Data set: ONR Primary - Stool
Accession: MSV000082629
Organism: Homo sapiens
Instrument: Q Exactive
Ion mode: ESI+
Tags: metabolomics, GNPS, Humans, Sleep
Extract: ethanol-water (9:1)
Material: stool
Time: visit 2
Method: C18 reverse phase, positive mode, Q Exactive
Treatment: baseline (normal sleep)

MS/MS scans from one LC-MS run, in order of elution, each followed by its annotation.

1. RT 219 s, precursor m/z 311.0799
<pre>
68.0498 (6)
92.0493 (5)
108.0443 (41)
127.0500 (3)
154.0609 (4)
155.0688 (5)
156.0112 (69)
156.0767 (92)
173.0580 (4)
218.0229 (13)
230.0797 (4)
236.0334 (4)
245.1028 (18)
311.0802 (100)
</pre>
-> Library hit: Sulfadimethoxine; C12H14N4O4S; [M+H]+; COc1cc(NS(=O)(=O)c2ccc(N)cc2)nc(OC)n1.
Assigned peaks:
m/z 311.0802 C12H15N4O4S+ (precursor)
m/z 245.1028 C12H13N4O2+ (loss of H2O2S)
m/z 218.0229 C6H8N3O4S+ (piece *S(=O)(=O)Nc1cc(OC)nc(OC)n1)
m/z 156.0767 C6H10N3O2+ (piece *Nc1cc(OC)nc(OC)n1)
m/z 156.0112 C6H6NO2S+ (piece *S(=O)(=O)c1ccc(N)cc1)
m/z 154.0609 C6H8N3O2+ (piece *Nc1cc(OC)nc(OC)n1)
m/z 127.0500 C5H7N2O2+ (loss of C7H8N2O2S)
m/z 108.0443 C6H6NO+
m/z 92.0493 C6H6N+ (piece *c1ccc(N)cc1)

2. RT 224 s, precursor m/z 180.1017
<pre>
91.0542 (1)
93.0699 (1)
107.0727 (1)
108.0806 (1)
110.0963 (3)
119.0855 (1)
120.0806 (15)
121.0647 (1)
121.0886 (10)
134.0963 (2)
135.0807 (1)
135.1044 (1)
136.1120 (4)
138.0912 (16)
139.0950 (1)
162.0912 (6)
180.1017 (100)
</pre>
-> The ion is C10H14NO2+.
Assigned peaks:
m/z 180.1017 C10H14NO2+ (precursor)
m/z 162.0912 C10H12NO+ (loss of H2O)
m/z 138.0912 C8H12NO+ (loss of C2H2O)
m/z 136.1120 C9H14N+ (loss of CO2)
m/z 134.0963 C9H12N+ (loss of CH2O2)
m/z 121.0886 C8H11N+•
m/z 121.0647 C8H9O+ (loss of C2H5NO)
m/z 120.0806 C8H10N+ (loss of C2H4O2)
m/z 110.0963 C7H12N+ (loss of C3H2O2)
m/z 108.0806 C7H10N+ (loss of C3H4O2)
m/z 93.0699 C7H9+ (loss of C3H5NO2)

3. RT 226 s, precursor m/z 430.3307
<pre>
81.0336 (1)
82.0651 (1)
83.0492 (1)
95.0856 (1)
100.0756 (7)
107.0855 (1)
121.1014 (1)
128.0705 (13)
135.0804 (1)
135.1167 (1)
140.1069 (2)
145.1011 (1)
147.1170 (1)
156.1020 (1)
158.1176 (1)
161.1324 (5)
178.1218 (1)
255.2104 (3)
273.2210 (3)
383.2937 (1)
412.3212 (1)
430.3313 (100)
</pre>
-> The ion is C27H44NO3+.
Assigned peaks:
m/z 430.3313 C27H44NO3+ (precursor)
m/z 412.3212 C27H42NO2+ (loss of H2O)
m/z 383.2937 C26H39O2+ (loss of CH5NO)
m/z 273.2210 C19H29O+ (loss of C8H15NO2)
m/z 255.2104 C19H27+ (loss of C8H17NO3)
m/z 178.1218 C11H16NO+
m/z 161.1324 C12H17+
m/z 158.1176 C8H16NO2+
m/z 156.1020 C8H14NO2+
m/z 147.1170 C11H15+
m/z 145.1011 C11H13+
m/z 140.1069 C8H14NO+
m/z 135.1167 C10H15+
m/z 135.0804 C9H11O+
m/z 128.0705 C6H10NO2+
m/z 121.1014 C9H13+
m/z 107.0855 C8H11+
m/z 100.0756 C5H10NO+
m/z 95.0856 C7H11+
m/z 83.0492 C5H7O+
m/z 82.0651 C5H8N+
m/z 81.0336 C5H5O+

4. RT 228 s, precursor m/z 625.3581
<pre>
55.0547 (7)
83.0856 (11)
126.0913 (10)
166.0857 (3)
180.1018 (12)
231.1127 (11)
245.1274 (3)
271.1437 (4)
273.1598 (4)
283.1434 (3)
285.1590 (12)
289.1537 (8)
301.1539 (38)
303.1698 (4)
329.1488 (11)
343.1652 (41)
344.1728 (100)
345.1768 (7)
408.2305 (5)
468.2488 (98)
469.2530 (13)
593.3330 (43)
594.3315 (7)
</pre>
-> C34H49N4O7+; most likely C34H48N4O7 as [M+H]+. No structure assigned.
Assigned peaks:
m/z 593.3330 C33H45N4O6+ (loss of CH4O)
m/z 468.2488 C26H34N3O5+ (loss of C8H15NO2)
m/z 344.1728 C19H24N2O4+•
m/z 343.1652 C19H23N2O4+
m/z 329.1488 C18H21N2O4+
m/z 301.1539 C17H21N2O3+
m/z 289.1537 C16H21N2O3+
m/z 285.1590 C17H21N2O2+
m/z 273.1598 C16H21N2O2+
m/z 231.1127 C13H15N2O2+
m/z 180.1018 C10H14NO2+
m/z 126.0913 C7H12NO+
m/z 83.0856 C6H11+
m/z 55.0547 C4H7+

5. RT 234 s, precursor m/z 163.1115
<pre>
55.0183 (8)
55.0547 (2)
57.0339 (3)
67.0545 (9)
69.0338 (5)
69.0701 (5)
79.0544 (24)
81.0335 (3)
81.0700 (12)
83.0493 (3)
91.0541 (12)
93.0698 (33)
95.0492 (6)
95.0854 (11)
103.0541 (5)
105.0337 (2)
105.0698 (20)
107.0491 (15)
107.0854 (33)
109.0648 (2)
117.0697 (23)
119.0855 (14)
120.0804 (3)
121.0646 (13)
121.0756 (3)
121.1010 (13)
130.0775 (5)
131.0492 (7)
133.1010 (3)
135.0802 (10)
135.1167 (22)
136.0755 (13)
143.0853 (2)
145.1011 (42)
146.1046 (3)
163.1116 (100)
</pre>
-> Level 3: related to the [M+H-2H2O]+ ion of Dihydrojasmonic Acid, CCCCCC1C(=O)CCC1CC(=O)O, with -CH2 (-14.0157 Da). 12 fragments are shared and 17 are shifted. Ion formula C11H15O+. The formula is firmer than the structure.
Assigned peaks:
m/z 163.1116 C11H15O+ (precursor)
m/z 145.1011 C11H13+ (loss of H2O)
m/z 135.1167 C10H15+ (loss of CO)
m/z 135.0802 C9H11O+ (loss of C2H4)
m/z 133.1010 C10H13+ (loss of CH2O)
m/z 130.0775 C10H10+•
m/z 121.1010 C9H13+ (loss of C2H2O)
m/z 121.0646 C8H9O+ (loss of C3H6)
m/z 119.0855 C9H11+ (loss of C2H4O)
m/z 117.0697 C9H9+ (loss of C2H6O)
m/z 109.0648 C7H9O+ (loss of C4H6)
m/z 107.0854 C8H11+ (loss of C3H4O)
m/z 107.0491 C7H7O+ (loss of C4H8)
m/z 105.0698 C8H9+ (loss of C3H6O)
m/z 103.0541 C8H7+ (loss of C3H8O)
m/z 95.0854 C7H11+ (loss of C4H4O)
m/z 95.0492 C6H7O+ (loss of C5H8)
m/z 93.0698 C7H9+ (loss of C4H6O)
m/z 91.0541 C7H7+ (loss of C4H8O)
m/z 83.0493 C5H7O+ (loss of C6H8)
m/z 81.0700 C6H9+ (loss of C5H6O)
m/z 81.0335 C5H5O+ (loss of C6H10)
m/z 79.0544 C6H7+ (loss of C5H8O)
m/z 69.0701 C5H9+ (loss of C6H6O)
m/z 69.0338 C4H5O+ (loss of C7H10)
m/z 67.0545 C5H7+ (loss of C6H8O)
m/z 57.0339 C3H5O+ (loss of C8H10)
m/z 55.0547 C4H7+ (loss of C7H8O)
m/z 55.0183 C3H3O+ (loss of C8H12)

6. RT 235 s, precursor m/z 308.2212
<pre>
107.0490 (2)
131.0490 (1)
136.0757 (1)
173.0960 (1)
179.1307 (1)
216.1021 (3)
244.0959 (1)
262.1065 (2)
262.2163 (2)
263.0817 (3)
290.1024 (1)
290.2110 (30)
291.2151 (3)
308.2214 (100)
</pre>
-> C18H30NO3+; most likely C18H29NO3 as [M+H]+. No structure assigned.
Assigned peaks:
m/z 308.2214 C18H30NO3+ (precursor)
m/z 290.2110 C18H28NO2+ (loss of H2O)
m/z 262.2163 C17H28NO+ (loss of CH2O2)
m/z 107.0490 C7H7O+
Chance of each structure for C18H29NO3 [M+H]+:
1-hydroxy-12-(5-hydroxy-6-methylpyridin-2-yl)dodecan-6-one, Cc1nc(CCCCCCC(=O)CCCCCO)ccc1O, p=6%
12-(4-hydroxyanilino)dodecanoic acid, O=C(O)CCCCCCCCCCCNc1ccc(O)cc1, p=4%
O=C(O)CC1(CN2CC3(CCCCC3)CC2=O)CCCCC1, p=3%
other, p=87%

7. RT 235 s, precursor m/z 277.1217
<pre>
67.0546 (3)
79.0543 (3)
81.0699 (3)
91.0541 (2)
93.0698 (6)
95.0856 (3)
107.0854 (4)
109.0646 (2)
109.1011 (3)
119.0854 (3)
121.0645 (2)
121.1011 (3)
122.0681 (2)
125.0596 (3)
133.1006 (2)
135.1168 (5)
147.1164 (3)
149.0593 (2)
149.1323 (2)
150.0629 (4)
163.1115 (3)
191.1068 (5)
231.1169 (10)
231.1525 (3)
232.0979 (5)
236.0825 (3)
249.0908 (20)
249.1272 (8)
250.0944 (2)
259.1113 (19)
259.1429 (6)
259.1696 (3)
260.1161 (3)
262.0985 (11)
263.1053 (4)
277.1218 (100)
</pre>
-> The ion is C19H17O2+.
Assigned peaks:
m/z 277.1218 C19H17O2+ (precursor)
m/z 262.0985 C18H14O2+•
m/z 259.1113 C19H15O+ (loss of H2O)
m/z 249.1272 C18H17O+ (loss of CO)
m/z 249.0908 C17H13O2+ (loss of C2H4)
m/z 236.0825 C16H12O2+•
m/z 231.1169 C18H15+ (loss of CH2O2)
m/z 149.0593 C9H9O2+ (loss of C10H8)
m/z 125.0596 C7H9O2+ (loss of C12H8)
m/z 121.0645 C8H9O+ (loss of C11H8O)
m/z 119.0854 C9H11+ (loss of C10H6O2)
m/z 109.0646 C7H9O+ (loss of C12H8O)
m/z 107.0854 C8H11+ (loss of C11H6O2)
m/z 95.0856 C7H11+ (loss of C12H6O2)
m/z 93.0698 C7H9+ (loss of C12H8O2)
m/z 91.0541 C7H7+ (loss of C12H10O2)
m/z 81.0699 C6H9+ (loss of C13H8O2)
m/z 79.0543 C6H7+ (loss of C13H10O2)
m/z 67.0546 C5H7+

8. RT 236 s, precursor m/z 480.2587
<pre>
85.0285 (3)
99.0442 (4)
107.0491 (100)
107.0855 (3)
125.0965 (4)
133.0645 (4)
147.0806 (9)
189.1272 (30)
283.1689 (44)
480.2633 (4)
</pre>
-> 2-[1,7-bis(4-hydroxyphenyl)heptan-3-yloxy]-6-(hydroxymethyl)oxane-3,4,5-triol, C25H34O8, [M+NH4]+, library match (level 2). SMILES OCC1OC(OC(CCCCc2ccc(O)cc2)CCc2ccc(O)cc2)C(O)C(O)C1O No standard was run, so an isomer is possible.
Assigned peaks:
m/z 480.2633 C25H38NO8+ (precursor)
m/z 283.1689 C19H23O2+ (loss of C6H15NO6)
m/z 189.1272 C13H17O+
m/z 147.0806 C10H11O+
m/z 133.0645 C9H9O+
m/z 107.0491 C7H7O+
m/z 85.0285 C4H5O2+

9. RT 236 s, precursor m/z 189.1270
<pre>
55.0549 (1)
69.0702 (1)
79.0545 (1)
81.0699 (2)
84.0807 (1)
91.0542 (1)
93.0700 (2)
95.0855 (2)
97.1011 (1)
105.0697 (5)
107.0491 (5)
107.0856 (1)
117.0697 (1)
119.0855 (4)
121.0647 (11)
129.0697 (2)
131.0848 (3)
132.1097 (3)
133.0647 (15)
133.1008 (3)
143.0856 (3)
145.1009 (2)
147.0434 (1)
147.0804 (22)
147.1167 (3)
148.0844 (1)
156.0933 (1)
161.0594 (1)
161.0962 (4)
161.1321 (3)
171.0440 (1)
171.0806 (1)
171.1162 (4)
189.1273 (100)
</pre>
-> The ion is C13H17O+.
Assigned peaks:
m/z 189.1273 C13H17O+ (precursor)
m/z 171.1162 C13H15+ (loss of H2O)
m/z 161.1321 C12H17+ (loss of CO)
m/z 161.0962 C11H13O+ (loss of C2H4)
m/z 147.1167 C11H15+ (loss of C2H2O)
m/z 147.0804 C10H11O+ (loss of C3H6)
m/z 145.1009 C11H13+ (loss of C2H4O)
m/z 143.0856 C11H11+ (loss of C2H6O)
m/z 133.1008 C10H13+ (loss of C3H4O)
m/z 133.0647 C9H9O+ (loss of C4H8)
m/z 131.0848 C10H11+ (loss of C3H6O)
m/z 129.0697 C10H9+ (loss of C3H8O)
m/z 121.0647 C8H9O+ (loss of C5H8)
m/z 119.0855 C9H11+ (loss of C4H6O)
m/z 117.0697 C9H9+ (loss of C4H8O)
m/z 107.0856 C8H11+ (loss of C5H6O)
m/z 107.0491 C7H7O+ (loss of C6H10)
m/z 105.0697 C8H9+ (loss of C5H8O)
m/z 95.0855 C7H11+ (loss of C6H6O)
m/z 93.0700 C7H9+ (loss of C6H8O)
m/z 81.0699 C6H9+ (loss of C7H8O)
m/z 55.0549 C4H7+ (loss of C9H10O)

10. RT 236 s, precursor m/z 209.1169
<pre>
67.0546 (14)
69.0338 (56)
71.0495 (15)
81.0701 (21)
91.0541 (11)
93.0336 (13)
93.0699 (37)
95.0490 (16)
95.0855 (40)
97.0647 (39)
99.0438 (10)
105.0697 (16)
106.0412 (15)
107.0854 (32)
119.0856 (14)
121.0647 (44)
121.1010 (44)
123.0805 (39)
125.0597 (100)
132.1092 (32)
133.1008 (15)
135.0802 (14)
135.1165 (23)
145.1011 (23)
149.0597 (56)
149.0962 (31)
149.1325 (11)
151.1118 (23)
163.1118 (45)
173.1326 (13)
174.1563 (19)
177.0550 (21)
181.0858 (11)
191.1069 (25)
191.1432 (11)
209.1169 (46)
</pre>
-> The ion is C12H17O3+. Possibly formed in the source.
Assigned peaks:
m/z 209.1169 C12H17O3+ (precursor)
m/z 191.1069 C12H15O2+ (loss of H2O)
m/z 181.0858 C10H13O3+ (loss of C2H4)
m/z 163.1118 C11H15O+ (loss of CH2O2)
m/z 151.1118 C10H15O+ (loss of C2H2O2)
m/z 149.0962 C10H13O+ (loss of C2H4O2)
m/z 149.0597 C9H9O2+ (loss of C3H8O)
m/z 145.1011 C11H13+ (loss of CH2O2 + H2O)
m/z 135.1165 C10H15+ (loss of C2H2O3)
m/z 135.0802 C9H11O+ (loss of C3H6O2)
m/z 133.1008 C10H13+ (loss of C2H4O3)
m/z 125.0597 C7H9O2+ (loss of C5H8O)
m/z 123.0805 C8H11O+ (loss of C4H6O2)
m/z 121.1010 C9H13+ (loss of C3H4O3)
m/z 121.0647 C8H9O+ (loss of C4H8O2)
m/z 119.0856 C9H11+ (loss of C3H6O3)
m/z 107.0854 C8H11+ (loss of C4H6O3)
m/z 106.0412 C7H6O+•
m/z 105.0697 C8H9+ (loss of C4H8O3)
m/z 99.0438 C5H7O2+ (loss of C7H10O)
m/z 97.0647 C6H9O+ (loss of C6H8O2)
m/z 95.0855 C7H11+ (loss of C5H6O3)
m/z 95.0490 C6H7O+ (loss of C6H10O2)
m/z 93.0699 C7H9+ (loss of C5H8O3)
m/z 93.0336 C6H5O+ (loss of C6H12O2)
m/z 91.0541 C7H7+ (loss of C5H10O3)
m/z 81.0701 C6H9+ (loss of C6H8O3)
m/z 71.0495 C4H7O+ (loss of C8H10O2)
m/z 69.0338 C4H5O+ (loss of C8H12O2)
m/z 67.0546 C5H7+ (loss of C7H10O3)

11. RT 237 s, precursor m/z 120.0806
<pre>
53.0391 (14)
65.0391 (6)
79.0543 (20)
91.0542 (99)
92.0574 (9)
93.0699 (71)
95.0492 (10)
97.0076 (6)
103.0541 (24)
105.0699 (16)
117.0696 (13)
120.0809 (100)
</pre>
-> The ion is C8H10N+.
Assigned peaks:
m/z 120.0809 C8H10N+ (precursor)
m/z 103.0541 C8H7+ (loss of NH3)
m/z 93.0699 C7H9+ (loss of HCN)
m/z 91.0542 C7H7+ (loss of CH3N)
m/z 79.0543 C6H7+ (loss of C2H3N)
m/z 65.0391 C5H5+ (loss of C3H5N)
m/z 53.0391 C4H5+ (loss of C4H5N)

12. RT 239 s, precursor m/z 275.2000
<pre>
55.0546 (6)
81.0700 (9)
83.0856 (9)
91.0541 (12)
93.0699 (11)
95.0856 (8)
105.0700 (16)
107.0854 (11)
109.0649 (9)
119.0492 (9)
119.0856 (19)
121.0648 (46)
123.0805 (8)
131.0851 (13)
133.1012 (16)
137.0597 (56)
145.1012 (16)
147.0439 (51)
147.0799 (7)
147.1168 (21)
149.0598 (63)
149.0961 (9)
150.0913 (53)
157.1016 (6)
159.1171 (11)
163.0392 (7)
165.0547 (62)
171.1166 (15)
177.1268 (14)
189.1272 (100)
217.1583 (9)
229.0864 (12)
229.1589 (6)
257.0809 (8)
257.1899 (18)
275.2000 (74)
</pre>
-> The ion is C18H27O2+.
Assigned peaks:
m/z 275.2000 C18H27O2+ (precursor)
m/z 257.1899 C18H25O+ (loss of H2O)
m/z 229.1589 C16H21O+ (loss of C2H6O)
m/z 217.1583 C15H21O+ (loss of C3H6O)
m/z 189.1272 C13H17O+ (loss of C5H10O)
m/z 177.1268 C12H17O+ (loss of C6H10O)
m/z 171.1166 C13H15+ (loss of C5H12O2)
m/z 159.1171 C12H15+ (loss of C6H12O2)
m/z 157.1016 C12H13+ (loss of C6H14O2)
m/z 149.0961 C10H13O+ (loss of C8H14O)
m/z 149.0598 C9H9O2+ (loss of C9H18)
m/z 147.1168 C11H15+ (loss of C7H12O2)
m/z 147.0799 C10H11O+ (loss of C8H16O)
m/z 147.0439 C9H7O2+ (loss of C9H20)
m/z 145.1012 C11H13+ (loss of C7H14O2)
m/z 137.0597 C8H9O2+ (loss of C10H18)
m/z 133.1012 C10H13+ (loss of C8H14O2)
m/z 131.0851 C10H11+ (loss of C8H16O2)
m/z 123.0805 C8H11O+ (loss of C10H16O)
m/z 121.0648 C8H9O+ (loss of C10H18O)
m/z 119.0856 C9H11+ (loss of C9H16O2)
m/z 119.0492 C8H7O+ (loss of C10H20O)
m/z 109.0649 C7H9O+ (loss of C11H18O)
m/z 107.0854 C8H11+ (loss of C10H16O2)
m/z 105.0700 C8H9+ (loss of C10H18O2)
m/z 95.0856 C7H11+ (loss of C11H16O2)
m/z 93.0699 C7H9+ (loss of C11H18O2)
m/z 91.0541 C7H7+ (loss of C11H20O2)
m/z 83.0856 C6H11+ (loss of C12H16O2)
m/z 81.0700 C6H9+ (loss of C12H18O2)
m/z 55.0546 C4H7+

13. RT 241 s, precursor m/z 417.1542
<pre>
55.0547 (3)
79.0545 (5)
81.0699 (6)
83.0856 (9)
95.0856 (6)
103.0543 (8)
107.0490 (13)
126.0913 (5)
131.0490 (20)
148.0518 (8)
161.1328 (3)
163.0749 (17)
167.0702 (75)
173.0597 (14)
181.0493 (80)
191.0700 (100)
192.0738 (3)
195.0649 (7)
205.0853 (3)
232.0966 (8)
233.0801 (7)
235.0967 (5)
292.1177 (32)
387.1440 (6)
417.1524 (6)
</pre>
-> The ion is C22H25O8+.
Assigned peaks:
m/z 417.1524 C22H25O8+ (precursor)
m/z 387.1440 C21H23O7+ (loss of CH2O)
m/z 235.0967 C13H15O4+ (loss of C9H10O4)
m/z 233.0801 C13H13O4+ (loss of C9H12O4)
m/z 195.0649 C10H11O4+
m/z 191.0700 C11H11O3+
m/z 181.0493 C9H9O4+
m/z 173.0597 C11H9O2+
m/z 167.0702 C9H11O3+
m/z 163.0749 C10H11O2+
m/z 131.0490 C9H7O+
m/z 107.0490 C7H7O+
m/z 103.0543 C8H7+
m/z 95.0856 C7H11+
m/z 83.0856 C6H11+
m/z 81.0699 C6H9+
m/z 79.0545 C6H7+

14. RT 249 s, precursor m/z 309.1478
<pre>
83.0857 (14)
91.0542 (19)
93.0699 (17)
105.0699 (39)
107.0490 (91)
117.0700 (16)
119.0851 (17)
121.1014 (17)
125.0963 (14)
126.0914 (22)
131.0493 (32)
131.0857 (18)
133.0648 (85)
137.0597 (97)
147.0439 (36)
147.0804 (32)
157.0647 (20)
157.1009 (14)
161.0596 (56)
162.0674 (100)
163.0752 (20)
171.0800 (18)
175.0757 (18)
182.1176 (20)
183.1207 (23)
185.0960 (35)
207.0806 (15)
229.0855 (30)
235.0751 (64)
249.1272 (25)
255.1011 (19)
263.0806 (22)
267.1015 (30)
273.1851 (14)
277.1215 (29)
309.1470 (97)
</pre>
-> The ion is C20H21O3+.
Assigned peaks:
m/z 309.1470 C20H21O3+ (precursor)
m/z 277.1215 C19H17O2+ (loss of CH4O)
m/z 267.1015 C17H15O3+ (loss of C3H6)
m/z 255.1011 C16H15O3+ (loss of C4H6)
m/z 249.1272 C18H17O+ (loss of C2H4O2)
m/z 235.0751 C16H11O2+ (loss of C4H10O)
m/z 229.0855 C14H13O3+ (loss of C6H8)
m/z 207.0806 C15H11O+ (loss of C5H10O2)
m/z 185.0960 C13H13O+ (loss of C7H8O2)
m/z 175.0757 C11H11O2+ (loss of C9H10O)
m/z 171.0800 C12H11O+ (loss of C8H10O2)
m/z 163.0752 C10H11O2+ (loss of C10H10O)
m/z 162.0674 C10H10O2+•
m/z 161.0596 C10H9O2+ (loss of C10H12O)
m/z 157.1009 C12H13+ (loss of C8H8O3)
m/z 157.0647 C11H9O+ (loss of C9H12O2)
m/z 147.0804 C10H11O+ (loss of C10H10O2)
m/z 147.0439 C9H7O2+ (loss of C11H14O)
m/z 137.0597 C8H9O2+ (loss of C12H12O)
m/z 133.0648 C9H9O+ (loss of C11H12O2)
m/z 131.0857 C10H11+ (loss of C10H10O3)
m/z 131.0493 C9H7O+ (loss of C11H14O2)
m/z 125.0963 C8H13O+ (loss of C12H8O2)
m/z 121.1014 C9H13+ (loss of C11H8O3)
m/z 119.0851 C9H11+ (loss of C11H10O3)
m/z 117.0700 C9H9+ (loss of C11H12O3)
m/z 107.0490 C7H7O+
m/z 105.0699 C8H9+
m/z 93.0699 C7H9+
m/z 91.0542 C7H7+
m/z 83.0857 C6H11+

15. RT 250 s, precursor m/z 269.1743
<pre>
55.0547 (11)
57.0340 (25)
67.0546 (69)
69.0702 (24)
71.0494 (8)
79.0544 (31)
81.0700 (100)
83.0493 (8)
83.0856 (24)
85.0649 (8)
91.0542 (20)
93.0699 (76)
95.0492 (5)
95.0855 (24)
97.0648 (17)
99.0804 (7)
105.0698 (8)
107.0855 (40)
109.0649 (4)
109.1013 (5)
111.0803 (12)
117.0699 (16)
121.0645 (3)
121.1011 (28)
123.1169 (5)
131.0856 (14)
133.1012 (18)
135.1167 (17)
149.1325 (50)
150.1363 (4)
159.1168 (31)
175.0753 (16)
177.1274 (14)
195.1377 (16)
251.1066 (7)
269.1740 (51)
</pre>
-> The ion is C15H25O4+.
Assigned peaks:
m/z 269.1740 C15H25O4+ (precursor)
m/z 195.1377 C12H19O2+ (loss of C3H6O2)
m/z 177.1274 C12H17O+ (loss of C3H8O3)
m/z 159.1168 C12H15+ (loss of C3H10O4)
m/z 149.1325 C11H17+ (loss of C4H8O4)
m/z 135.1167 C10H15+ (loss of C5H10O4)
m/z 133.1012 C10H13+ (loss of C5H12O4)
m/z 131.0856 C10H11+ (loss of C5H14O4)
m/z 123.1169 C9H15+ (loss of C6H10O4)
m/z 121.1011 C9H13+ (loss of C6H12O4)
m/z 117.0699 C9H9+ (loss of C6H16O4)
m/z 111.0803 C7H11O+ (loss of C8H14O3)
m/z 109.1013 C8H13+ (loss of C7H12O4)
m/z 109.0649 C7H9O+ (loss of C8H16O3)
m/z 107.0855 C8H11+ (loss of C7H14O4)
m/z 105.0698 C8H9+ (loss of C7H16O4)
m/z 99.0804 C6H11O+ (loss of C9H14O3)
m/z 97.0648 C6H9O+ (loss of C9H16O3)
m/z 95.0855 C7H11+ (loss of C8H14O4)
m/z 95.0492 C6H7O+ (loss of C9H18O3)
m/z 93.0699 C7H9+ (loss of C8H16O4)
m/z 91.0542 C7H7+ (loss of C8H18O4)
m/z 85.0649 C5H9O+ (loss of C10H16O3)
m/z 83.0856 C6H11+ (loss of C9H14O4)
m/z 83.0493 C5H7O+ (loss of C10H18O3)
m/z 81.0700 C6H9+ (loss of C9H16O4)
m/z 79.0544 C6H7+ (loss of C9H18O4)
m/z 71.0494 C4H7O+ (loss of C11H18O3)
m/z 69.0702 C5H9+
m/z 67.0546 C5H7+
m/z 57.0340 C3H5O+
m/z 55.0547 C4H7+

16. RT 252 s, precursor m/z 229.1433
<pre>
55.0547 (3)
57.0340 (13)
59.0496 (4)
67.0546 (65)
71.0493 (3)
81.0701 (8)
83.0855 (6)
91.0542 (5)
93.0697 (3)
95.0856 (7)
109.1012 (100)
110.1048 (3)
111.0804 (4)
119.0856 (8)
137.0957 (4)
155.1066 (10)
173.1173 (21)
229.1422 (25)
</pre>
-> C12H21O4+; most likely C12H20O4 as [M+H]+. No structure assigned.
Assigned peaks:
m/z 229.1422 C12H21O4+ (precursor)
m/z 173.1173 C9H17O3+ (loss of C3H4O)
m/z 155.1066 C9H15O2+ (loss of C3H6O2)
m/z 137.0957 C9H13O+ (loss of C3H8O3)
m/z 119.0856 C9H11+ (loss of C3H10O4)
m/z 109.1012 C8H13+ (loss of C4H8O4)
m/z 95.0856 C7H11+ (loss of C5H10O4)
m/z 91.0542 C7H7+ (loss of C5H14O4)
m/z 83.0855 C6H11+ (loss of C6H10O4)
m/z 81.0701 C6H9+ (loss of C6H12O4)
m/z 67.0546 C5H7+ (loss of C7H14O4)
m/z 59.0496 C3H7O+ (loss of C9H14O3)
m/z 57.0340 C3H5O+ (loss of C9H16O3)

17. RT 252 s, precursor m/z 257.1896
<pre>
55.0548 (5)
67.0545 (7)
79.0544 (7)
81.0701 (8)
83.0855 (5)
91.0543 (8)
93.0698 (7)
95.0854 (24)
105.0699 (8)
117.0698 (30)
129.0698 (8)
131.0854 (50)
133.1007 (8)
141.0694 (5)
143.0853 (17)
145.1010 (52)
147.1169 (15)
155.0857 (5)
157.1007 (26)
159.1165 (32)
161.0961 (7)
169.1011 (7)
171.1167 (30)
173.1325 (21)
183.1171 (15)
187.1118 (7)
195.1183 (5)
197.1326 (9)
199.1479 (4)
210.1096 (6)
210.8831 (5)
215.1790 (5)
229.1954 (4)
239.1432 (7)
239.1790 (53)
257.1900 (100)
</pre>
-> The ion is C18H25O+.
Assigned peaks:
m/z 257.1900 C18H25O+ (precursor)
m/z 239.1790 C18H23+ (loss of H2O)
m/z 229.1954 C17H25+ (loss of CO)
m/z 215.1790 C16H23+ (loss of C2H2O)
m/z 199.1479 C15H19+ (loss of C3H6O)
m/z 197.1326 C15H17+ (loss of C3H8O)
m/z 187.1118 C13H15O+ (loss of C5H10)
m/z 183.1171 C14H15+ (loss of C4H10O)
m/z 173.1325 C13H17+ (loss of C5H8O)
m/z 171.1167 C13H15+ (loss of C5H10O)
m/z 169.1011 C13H13+ (loss of C5H12O)
m/z 161.0961 C11H13O+ (loss of C7H12)
m/z 159.1165 C12H15+ (loss of C6H10O)
m/z 157.1007 C12H13+ (loss of C6H12O)
m/z 155.0857 C12H11+ (loss of C6H14O)
m/z 147.1169 C11H15+ (loss of C7H10O)
m/z 145.1010 C11H13+ (loss of C7H12O)
m/z 143.0853 C11H11+ (loss of C7H14O)
m/z 141.0694 C11H9+ (loss of C7H16O)
m/z 133.1007 C10H13+ (loss of C8H12O)
m/z 131.0854 C10H11+ (loss of C8H14O)
m/z 129.0698 C10H9+ (loss of C8H16O)
m/z 117.0698 C9H9+ (loss of C9H16O)
m/z 105.0699 C8H9+ (loss of C10H16O)
m/z 95.0854 C7H11+ (loss of C11H14O)
m/z 93.0698 C7H9+ (loss of C11H16O)
m/z 91.0543 C7H7+ (loss of C11H18O)
m/z 83.0855 C6H11+ (loss of C12H14O)
m/z 81.0701 C6H9+ (loss of C12H16O)
m/z 79.0544 C6H7+ (loss of C12H18O)
m/z 67.0545 C5H7+ (loss of C13H18O)
m/z 55.0548 C4H7+

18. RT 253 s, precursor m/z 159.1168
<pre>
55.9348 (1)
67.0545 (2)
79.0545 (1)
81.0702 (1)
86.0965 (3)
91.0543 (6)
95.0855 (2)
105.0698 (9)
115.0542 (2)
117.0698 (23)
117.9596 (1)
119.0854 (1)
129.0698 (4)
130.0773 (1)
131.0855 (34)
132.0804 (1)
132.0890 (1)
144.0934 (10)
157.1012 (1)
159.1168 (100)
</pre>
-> The ion is C12H15+. Possibly formed in the source.
Assigned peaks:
m/z 159.1168 C12H15+ (precursor)
m/z 144.0934 C11H12+•
m/z 131.0855 C10H11+ (loss of C2H4)
m/z 129.0698 C10H9+ (loss of C2H6)
m/z 119.0854 C9H11+ (loss of C3H4)
m/z 117.0698 C9H9+ (loss of C3H6)
m/z 115.0542 C9H7+ (loss of C3H8)
m/z 105.0698 C8H9+ (loss of C4H6)
m/z 95.0855 C7H11+ (loss of C5H4)
m/z 91.0543 C7H7+ (loss of C5H8)
m/z 67.0545 C5H7+ (loss of C7H8)
